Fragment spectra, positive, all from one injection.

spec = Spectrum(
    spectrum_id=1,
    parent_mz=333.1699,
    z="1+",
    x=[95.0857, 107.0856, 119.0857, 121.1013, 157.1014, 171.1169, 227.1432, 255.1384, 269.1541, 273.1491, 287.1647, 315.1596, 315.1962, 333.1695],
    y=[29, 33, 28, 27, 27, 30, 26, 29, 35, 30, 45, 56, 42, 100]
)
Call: Ion formula C19H25O5+; adduct and structure open. (p = 1.00). RT = 7.6 min

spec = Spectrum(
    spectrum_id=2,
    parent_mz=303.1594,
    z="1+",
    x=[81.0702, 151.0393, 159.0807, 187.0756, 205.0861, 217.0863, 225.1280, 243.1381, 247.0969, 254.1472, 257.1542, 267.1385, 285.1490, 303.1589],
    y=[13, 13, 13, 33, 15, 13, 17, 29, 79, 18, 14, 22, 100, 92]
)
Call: Ion formula C18H23O4+; adduct and structure open. (p = 1.00). RT = 7.6 min

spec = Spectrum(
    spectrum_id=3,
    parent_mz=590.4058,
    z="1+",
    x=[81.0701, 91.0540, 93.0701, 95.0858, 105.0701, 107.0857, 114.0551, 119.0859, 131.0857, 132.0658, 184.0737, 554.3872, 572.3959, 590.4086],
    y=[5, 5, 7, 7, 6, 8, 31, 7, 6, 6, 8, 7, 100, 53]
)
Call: Ion formula C34H56NO7+; adduct and structure open. (p = 1.00). RT = 7.6 min

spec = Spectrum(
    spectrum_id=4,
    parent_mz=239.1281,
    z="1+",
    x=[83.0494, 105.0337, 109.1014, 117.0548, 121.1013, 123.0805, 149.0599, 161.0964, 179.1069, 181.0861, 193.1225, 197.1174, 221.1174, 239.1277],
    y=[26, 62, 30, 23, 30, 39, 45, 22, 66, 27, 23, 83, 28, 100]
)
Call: C13H19O4+; most likely C13H18O4 as [M+H]+. No structure assigned. (p = 0.90). RT = 7.6 min

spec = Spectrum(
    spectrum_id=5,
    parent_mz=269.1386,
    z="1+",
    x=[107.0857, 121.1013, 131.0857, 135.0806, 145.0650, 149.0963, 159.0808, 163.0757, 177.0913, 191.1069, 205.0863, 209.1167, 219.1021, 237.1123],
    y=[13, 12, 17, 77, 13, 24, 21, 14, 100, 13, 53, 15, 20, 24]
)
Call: Ion formula C14H21O5+; adduct and structure open. (p = 0.99). RT = 7.6 min

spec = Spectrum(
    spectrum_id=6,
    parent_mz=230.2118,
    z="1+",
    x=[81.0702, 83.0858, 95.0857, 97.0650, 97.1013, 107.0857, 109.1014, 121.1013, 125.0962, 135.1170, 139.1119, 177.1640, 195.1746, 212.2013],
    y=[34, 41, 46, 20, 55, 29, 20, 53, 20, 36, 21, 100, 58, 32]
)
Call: Main product ions: 195.1746 C13H23O+, 177.1640 C13H21+. Ion formula C13H28NO2+; adduct and structure open. (p = 0.99). RT = 7.6 min

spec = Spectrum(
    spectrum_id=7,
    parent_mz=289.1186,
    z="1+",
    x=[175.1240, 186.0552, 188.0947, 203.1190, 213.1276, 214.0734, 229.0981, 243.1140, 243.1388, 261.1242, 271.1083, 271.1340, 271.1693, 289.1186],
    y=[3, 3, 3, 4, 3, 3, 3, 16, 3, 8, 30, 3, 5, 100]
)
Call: Peaks explained: 271.1083 C15H15N2O3+, 261.1242 C14H17N2O3+, 243.1140 C14H15N2O2+. C15H17N2O4+; most likely C15H16N2O4 as [M+H]+. No structure assigned. (p = 0.97). RT = 7.6 min

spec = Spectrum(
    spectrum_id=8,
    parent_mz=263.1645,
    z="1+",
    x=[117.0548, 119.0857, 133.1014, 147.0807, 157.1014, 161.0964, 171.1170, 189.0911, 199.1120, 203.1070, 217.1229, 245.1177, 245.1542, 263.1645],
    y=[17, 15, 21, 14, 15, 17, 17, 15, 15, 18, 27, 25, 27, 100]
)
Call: Ion formula C16H23O3+; adduct and structure open. (p = 1.00). RT = 7.7 min

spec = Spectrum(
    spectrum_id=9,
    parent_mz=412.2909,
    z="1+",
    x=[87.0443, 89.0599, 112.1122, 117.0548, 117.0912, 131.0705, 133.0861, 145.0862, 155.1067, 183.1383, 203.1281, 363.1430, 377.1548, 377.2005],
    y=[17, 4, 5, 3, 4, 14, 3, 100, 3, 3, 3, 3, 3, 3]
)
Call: C19H42NO8+; most likely C19H38O8 as [M+NH4]+. No structure assigned. (p = 0.90). RT = 7.7 min

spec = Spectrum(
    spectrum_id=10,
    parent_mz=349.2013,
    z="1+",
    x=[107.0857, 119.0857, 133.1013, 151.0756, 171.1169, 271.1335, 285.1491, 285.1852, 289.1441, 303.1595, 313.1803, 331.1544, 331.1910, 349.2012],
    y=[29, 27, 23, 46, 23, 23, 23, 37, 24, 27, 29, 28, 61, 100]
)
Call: Peaks explained: 331.1910 C20H27O4+, 313.1803 C20H25O3+, 285.1852 C19H25O2+, 151.0756 C9H11O2+. Ion formula C20H29O5+; adduct and structure open. (p = 1.00). RT = 7.7 min

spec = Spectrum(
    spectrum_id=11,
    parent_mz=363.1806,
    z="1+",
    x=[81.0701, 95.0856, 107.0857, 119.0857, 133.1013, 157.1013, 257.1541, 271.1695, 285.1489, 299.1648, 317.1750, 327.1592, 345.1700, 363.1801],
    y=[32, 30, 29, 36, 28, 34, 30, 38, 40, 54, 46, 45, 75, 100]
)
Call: C20H27O6+; most likely C20H26O6 as [M+H]+. No structure assigned. (p = 0.93). RT = 7.7 min

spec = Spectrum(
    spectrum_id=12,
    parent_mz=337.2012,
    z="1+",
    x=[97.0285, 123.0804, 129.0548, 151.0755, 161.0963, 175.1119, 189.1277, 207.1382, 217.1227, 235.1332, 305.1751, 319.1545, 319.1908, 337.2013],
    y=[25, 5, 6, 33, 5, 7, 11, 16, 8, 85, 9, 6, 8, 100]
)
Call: Ion formula C19H29O5+; adduct and structure open. (p = 1.00). RT = 7.8 min

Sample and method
Source given for the study: environmental samples
Acquired on: Q Exactive
Preparation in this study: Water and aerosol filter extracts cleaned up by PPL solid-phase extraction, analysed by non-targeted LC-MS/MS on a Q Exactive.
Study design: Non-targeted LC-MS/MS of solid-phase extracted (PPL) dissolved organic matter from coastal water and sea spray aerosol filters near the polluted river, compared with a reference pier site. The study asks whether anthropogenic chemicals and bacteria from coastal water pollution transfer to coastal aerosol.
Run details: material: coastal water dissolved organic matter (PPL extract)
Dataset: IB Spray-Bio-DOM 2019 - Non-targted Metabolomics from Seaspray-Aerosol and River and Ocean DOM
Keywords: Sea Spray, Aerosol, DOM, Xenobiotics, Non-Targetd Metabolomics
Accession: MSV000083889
